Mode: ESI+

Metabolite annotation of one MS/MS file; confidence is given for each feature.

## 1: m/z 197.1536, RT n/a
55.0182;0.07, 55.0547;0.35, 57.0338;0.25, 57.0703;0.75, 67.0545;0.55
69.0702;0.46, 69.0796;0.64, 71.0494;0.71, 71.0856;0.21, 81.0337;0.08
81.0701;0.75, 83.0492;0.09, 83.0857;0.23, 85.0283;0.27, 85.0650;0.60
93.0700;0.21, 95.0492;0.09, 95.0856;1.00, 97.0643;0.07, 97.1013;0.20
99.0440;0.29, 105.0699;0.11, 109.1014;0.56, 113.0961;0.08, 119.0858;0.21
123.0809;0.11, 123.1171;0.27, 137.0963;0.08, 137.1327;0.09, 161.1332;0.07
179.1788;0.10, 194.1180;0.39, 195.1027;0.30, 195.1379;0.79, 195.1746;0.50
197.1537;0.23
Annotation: Ion formula C12H21O2+; adduct and structure open.
Assigned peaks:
55.0182 C3H3O+
55.0547 C4H7+
57.0338 C3H5O+
57.0703 C4H9+
67.0545 C5H7+
69.0702 C5H9+
71.0494 C4H7O+
81.0337 C5H5O+
81.0701 C6H9+
83.0492 C5H7O+
83.0857 C6H11+
85.0283 C4H5O2+
85.0650 C5H9O+
93.0700 C7H9+
95.0492 C6H7O+
95.0856 C7H11+
97.0643 C6H9O+
97.1013 C7H13+
99.0440 C5H7O2+ loss of C7H14
105.0699 C8H9+ loss of C4H12O2
109.1014 C8H13+ loss of C4H8O2
113.0961 C7H13O+ loss of C5H8O
119.0858 C9H11+ loss of C3H10O2
123.0809 C8H11O+ loss of C4H10O
123.1171 C9H15+ loss of C3H6O2
137.0963 C9H13O+ loss of C3H8O
137.1327 C10H17+ loss of C2H4O2
161.1332 C12H17+ loss of 2 H2O
197.1537 precursor

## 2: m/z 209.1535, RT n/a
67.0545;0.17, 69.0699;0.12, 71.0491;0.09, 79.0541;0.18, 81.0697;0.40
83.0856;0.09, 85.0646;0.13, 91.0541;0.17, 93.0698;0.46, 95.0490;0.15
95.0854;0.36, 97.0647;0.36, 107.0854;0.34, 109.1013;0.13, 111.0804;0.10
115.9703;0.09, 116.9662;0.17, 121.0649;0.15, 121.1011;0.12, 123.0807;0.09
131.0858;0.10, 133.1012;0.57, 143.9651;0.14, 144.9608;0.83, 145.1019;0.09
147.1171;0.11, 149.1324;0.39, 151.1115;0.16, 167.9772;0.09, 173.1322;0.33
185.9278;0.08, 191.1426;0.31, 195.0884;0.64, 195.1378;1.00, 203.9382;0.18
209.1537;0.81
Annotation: Ion formula C13H21O2+; adduct and structure open.
Assigned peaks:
67.0545 C5H7+
69.0699 C5H9+
71.0491 C4H7O+
79.0541 C6H7+
81.0697 C6H9+
83.0856 C6H11+
85.0646 C5H9O+
91.0541 C7H7+
93.0698 C7H9+
95.0490 C6H7O+
95.0854 C7H11+
97.0647 C6H9O+
107.0854 C8H11+
109.1013 C8H13+
111.0804 C7H11O+ loss of C6H10O
121.0649 C8H9O+ loss of C5H12O
121.1011 C9H13+ loss of C4H8O2
123.0807 C8H11O+ loss of C5H10O
131.0858 C10H11+ loss of C3H10O2
133.1012 C10H13+ loss of C3H8O2
145.1019 C11H13+ loss of C2H8O2
147.1171 C11H15+ loss of C2H6O2
149.1324 C11H17+ loss of C2H4O2
151.1115 C10H15O+ loss of C3H6O
173.1322 C13H17+ loss of 2 H2O
191.1426 C13H19O+ loss of H2O
195.1378 C12H19O2+ loss of CH2
209.1537 precursor

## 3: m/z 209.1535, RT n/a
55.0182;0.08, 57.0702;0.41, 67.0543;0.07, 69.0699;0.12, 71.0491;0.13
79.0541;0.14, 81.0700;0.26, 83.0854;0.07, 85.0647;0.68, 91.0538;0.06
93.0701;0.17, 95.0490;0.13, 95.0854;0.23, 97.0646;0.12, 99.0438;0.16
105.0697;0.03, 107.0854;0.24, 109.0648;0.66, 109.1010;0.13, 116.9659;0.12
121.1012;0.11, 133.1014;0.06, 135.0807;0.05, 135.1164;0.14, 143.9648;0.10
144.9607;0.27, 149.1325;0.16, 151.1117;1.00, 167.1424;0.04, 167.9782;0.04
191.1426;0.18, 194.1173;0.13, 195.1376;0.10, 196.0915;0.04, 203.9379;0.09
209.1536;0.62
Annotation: Ion formula C13H21O2+; adduct and structure open.
Assigned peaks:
55.0182 C3H3O+
57.0702 C4H9+
67.0543 C5H7+
69.0699 C5H9+
71.0491 C4H7O+
79.0541 C6H7+
81.0700 C6H9+
83.0854 C6H11+
85.0647 C5H9O+
91.0538 C7H7+
93.0701 C7H9+
95.0490 C6H7O+
95.0854 C7H11+
97.0646 C6H9O+
99.0438 C5H7O2+
107.0854 C8H11+
109.0648 C7H9O+
109.1010 C8H13+
121.1012 C9H13+ loss of C4H8O2
133.1014 C10H13+ loss of C3H8O2
135.0807 C9H11O+ loss of C4H10O
135.1164 C10H15+ loss of C3H6O2
149.1325 C11H17+ loss of C2H4O2
151.1117 C10H15O+ loss of C3H6O
191.1426 C13H19O+ loss of H2O
195.1376 C12H19O2+ loss of CH2
209.1536 precursor

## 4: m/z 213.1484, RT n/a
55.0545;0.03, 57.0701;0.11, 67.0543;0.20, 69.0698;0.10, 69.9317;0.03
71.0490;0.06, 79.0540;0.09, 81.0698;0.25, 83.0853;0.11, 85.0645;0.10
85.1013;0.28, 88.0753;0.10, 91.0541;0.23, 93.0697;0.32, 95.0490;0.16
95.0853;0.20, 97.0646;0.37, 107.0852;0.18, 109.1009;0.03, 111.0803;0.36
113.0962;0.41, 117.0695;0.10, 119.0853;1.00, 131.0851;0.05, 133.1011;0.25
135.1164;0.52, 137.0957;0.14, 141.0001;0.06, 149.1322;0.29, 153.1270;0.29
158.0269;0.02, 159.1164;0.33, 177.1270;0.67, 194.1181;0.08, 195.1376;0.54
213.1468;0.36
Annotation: Ion formula C12H21O3+; adduct and structure open.
Assigned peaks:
57.0701 C4H9+
67.0543 C5H7+
69.0698 C5H9+
71.0490 C4H7O+
79.0540 C6H7+
81.0698 C6H9+
83.0853 C6H11+
85.0645 C5H9O+
85.1013 C6H13+
91.0541 C7H7+
93.0697 C7H9+
95.0490 C6H7O+
95.0853 C7H11+
97.0646 C6H9O+
107.0852 C8H11+
111.0803 C7H11O+
113.0962 C7H13O+
117.0695 C9H9+ loss of C3H12O3
119.0853 C9H11+ loss of C3H10O3
131.0851 C10H11+ loss of C2H10O3
133.1011 C10H13+ loss of C2H8O3
135.1164 C10H15+ loss of C2H6O3
137.0957 C9H13O+ loss of C3H8O2
149.1322 C11H17+ loss of CH2O2 + H2O
153.1270 C10H17O+ loss of C2H4O2
159.1164 C12H15+ loss of 3 H2O
177.1270 C12H17O+ loss of 2 H2O
195.1376 C12H19O2+ loss of H2O
213.1468 precursor

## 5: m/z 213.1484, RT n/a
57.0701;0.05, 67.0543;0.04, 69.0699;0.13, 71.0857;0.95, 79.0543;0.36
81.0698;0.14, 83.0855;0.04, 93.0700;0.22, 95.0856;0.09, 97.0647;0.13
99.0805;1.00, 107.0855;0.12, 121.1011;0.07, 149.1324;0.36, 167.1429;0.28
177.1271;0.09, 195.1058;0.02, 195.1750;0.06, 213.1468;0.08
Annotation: Ion formula C12H21O3+; adduct and structure open.
Assigned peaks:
57.0701 C4H9+
67.0543 C5H7+
69.0699 C5H9+
71.0857 C5H11+
79.0543 C6H7+
81.0698 C6H9+
83.0855 C6H11+
93.0700 C7H9+
95.0856 C7H11+
97.0647 C6H9O+
99.0805 C6H11O+
107.0855 C8H11+
121.1011 C9H13+ loss of C3H8O3
149.1324 C11H17+ loss of CH2O2 + H2O
167.1429 C11H19O+ loss of CH2O2
177.1271 C12H17O+ loss of 2 H2O
213.1468 precursor

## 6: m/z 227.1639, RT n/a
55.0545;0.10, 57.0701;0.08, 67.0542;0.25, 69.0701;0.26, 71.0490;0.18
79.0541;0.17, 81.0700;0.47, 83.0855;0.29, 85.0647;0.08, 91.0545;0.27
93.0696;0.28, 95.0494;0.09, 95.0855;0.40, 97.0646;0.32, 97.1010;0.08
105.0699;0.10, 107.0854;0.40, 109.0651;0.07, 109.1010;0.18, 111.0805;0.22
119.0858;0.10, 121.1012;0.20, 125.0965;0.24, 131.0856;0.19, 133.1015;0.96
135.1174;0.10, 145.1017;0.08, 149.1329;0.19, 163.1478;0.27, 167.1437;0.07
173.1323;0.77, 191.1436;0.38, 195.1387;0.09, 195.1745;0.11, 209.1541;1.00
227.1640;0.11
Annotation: Ion formula C13H23O3+; adduct and structure open.
Assigned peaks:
55.0545 C4H7+
57.0701 C4H9+
67.0542 C5H7+
69.0701 C5H9+
71.0490 C4H7O+
79.0541 C6H7+
81.0700 C6H9+
83.0855 C6H11+
85.0647 C5H9O+
91.0545 C7H7+
93.0696 C7H9+
95.0494 C6H7O+
95.0855 C7H11+
97.0646 C6H9O+
97.1010 C7H13+
105.0699 C8H9+
107.0854 C8H11+
109.0651 C7H9O+
109.1010 C8H13+
111.0805 C7H11O+
119.0858 C9H11+
121.1012 C9H13+
125.0965 C8H13O+
131.0856 C10H11+ loss of C3H12O3
133.1015 C10H13+ loss of C3H10O3
135.1174 C10H15+ loss of C3H8O3
145.1017 C11H13+ loss of C2H10O3
149.1329 C11H17+ loss of C2H6O3
163.1478 C12H19+ loss of CH2O2 + H2O
167.1437 C11H19O+ loss of C2H4O2
173.1323 C13H17+ loss of 3 H2O
191.1436 C13H19O+ loss of 2 H2O
195.1387 C12H19O2+ loss of CH4O
209.1541 C13H21O2+ loss of H2O
227.1640 precursor

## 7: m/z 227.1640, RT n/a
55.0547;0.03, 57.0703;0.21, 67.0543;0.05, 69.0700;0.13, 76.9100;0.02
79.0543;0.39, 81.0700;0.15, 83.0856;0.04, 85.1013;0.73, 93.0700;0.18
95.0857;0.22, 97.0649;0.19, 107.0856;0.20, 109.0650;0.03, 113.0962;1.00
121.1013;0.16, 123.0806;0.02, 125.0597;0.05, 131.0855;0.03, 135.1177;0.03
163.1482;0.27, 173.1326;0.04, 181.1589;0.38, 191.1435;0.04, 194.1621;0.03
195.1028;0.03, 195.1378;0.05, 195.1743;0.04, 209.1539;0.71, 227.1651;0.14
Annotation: Likely formula C13H22O3 ([M+H]+, ion C13H23O3+).
Assigned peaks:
57.0703 C4H9+
67.0543 C5H7+
69.0700 C5H9+
79.0543 C6H7+
81.0700 C6H9+
83.0856 C6H11+
85.1013 C6H13+
93.0700 C7H9+
95.0857 C7H11+
97.0649 C6H9O+
107.0856 C8H11+
113.0962 C7H13O+
121.1013 C9H13+
125.0597 C7H9O2+
163.1482 C12H19+ loss of CH2O2 + H2O
173.1326 C13H17+ loss of 3 H2O
181.1589 C12H21O+ loss of CH2O2
191.1435 C13H19O+ loss of 2 H2O
195.1378 C12H19O2+ loss of CH4O
209.1539 C13H21O2+ loss of H2O
227.1651 precursor

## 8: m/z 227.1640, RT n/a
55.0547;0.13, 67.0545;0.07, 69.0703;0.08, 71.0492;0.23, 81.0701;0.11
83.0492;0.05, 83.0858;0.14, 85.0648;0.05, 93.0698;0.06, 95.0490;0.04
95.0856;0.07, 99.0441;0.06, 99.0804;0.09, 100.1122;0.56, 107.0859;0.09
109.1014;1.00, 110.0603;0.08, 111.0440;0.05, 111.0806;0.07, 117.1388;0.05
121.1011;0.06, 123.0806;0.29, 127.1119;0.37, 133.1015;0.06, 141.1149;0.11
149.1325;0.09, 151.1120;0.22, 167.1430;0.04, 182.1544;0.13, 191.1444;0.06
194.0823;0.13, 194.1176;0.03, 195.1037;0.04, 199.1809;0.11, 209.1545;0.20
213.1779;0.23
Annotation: Likely formula C13H22O3 ([M+H]+, ion C13H23O3+).
Assigned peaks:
55.0547 C4H7+
67.0545 C5H7+
69.0703 C5H9+
71.0492 C4H7O+
81.0701 C6H9+
83.0492 C5H7O+
83.0858 C6H11+
85.0648 C5H9O+
93.0698 C7H9+
95.0490 C6H7O+
95.0856 C7H11+
99.0441 C5H7O2+
99.0804 C6H11O+
107.0859 C8H11+
109.1014 C8H13+
111.0440 C6H7O2+
111.0806 C7H11O+
121.1011 C9H13+
123.0806 C8H11O+
127.1119 C8H15O+
133.1015 C10H13+ loss of C3H10O3
149.1325 C11H17+ loss of C2H6O3
151.1120 C10H15O+ loss of C3H8O2
167.1430 C11H19O+ loss of C2H4O2
209.1545 C13H21O2+ loss of H2O

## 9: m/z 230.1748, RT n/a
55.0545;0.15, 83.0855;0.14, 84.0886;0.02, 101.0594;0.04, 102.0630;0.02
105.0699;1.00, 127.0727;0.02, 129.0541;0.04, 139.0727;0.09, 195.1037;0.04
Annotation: Ion formula C12H24NO3+; adduct and structure open.
Assigned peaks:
55.0545 C4H7+
83.0855 C6H11+
101.0594 C5H9O2+
105.0699 C8H9+
129.0541 C6H9O3+

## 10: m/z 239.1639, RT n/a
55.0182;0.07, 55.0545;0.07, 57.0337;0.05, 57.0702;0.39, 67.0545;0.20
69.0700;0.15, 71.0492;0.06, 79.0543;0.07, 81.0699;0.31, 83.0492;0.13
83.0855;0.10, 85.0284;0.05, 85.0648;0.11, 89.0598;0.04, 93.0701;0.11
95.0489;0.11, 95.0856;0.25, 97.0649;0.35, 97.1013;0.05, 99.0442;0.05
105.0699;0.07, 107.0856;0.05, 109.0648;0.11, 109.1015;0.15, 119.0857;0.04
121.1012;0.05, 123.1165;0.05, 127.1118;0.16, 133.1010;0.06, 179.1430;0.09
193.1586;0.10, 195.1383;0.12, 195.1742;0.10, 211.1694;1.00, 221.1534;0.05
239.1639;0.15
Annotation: Ion formula C14H23O3+; adduct and structure open.
Assigned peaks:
55.0182 C3H3O+
55.0545 C4H7+
57.0337 C3H5O+
57.0702 C4H9+
67.0545 C5H7+
69.0700 C5H9+
71.0492 C4H7O+
79.0543 C6H7+
81.0699 C6H9+
83.0492 C5H7O+
83.0855 C6H11+
85.0284 C4H5O2+
85.0648 C5H9O+
93.0701 C7H9+
95.0489 C6H7O+
95.0856 C7H11+
97.0649 C6H9O+
97.1013 C7H13+
99.0442 C5H7O2+
105.0699 C8H9+
107.0856 C8H11+
109.0648 C7H9O+
109.1015 C8H13+
121.1012 C9H13+
123.1165 C9H15+
127.1118 C8H15O+
133.1010 C10H13+
179.1430 C12H19O+ loss of C2H4O2
193.1586 C13H21O+ loss of CH2O2
195.1383 C12H19O2+ loss of C2H4O
195.1742 C13H23O+ loss of CO2
211.1694 C13H23O2+ loss of CO
221.1534 C14H21O2+ loss of H2O
239.1639 precursor

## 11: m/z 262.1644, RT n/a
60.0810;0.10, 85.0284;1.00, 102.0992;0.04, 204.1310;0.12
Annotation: [M+H]+ of CAR 5:0;O, C12H23NO5 (rule-based lipid annotation).
Assigned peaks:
60.0810 C3H10N+
85.0284 C4H5O2+
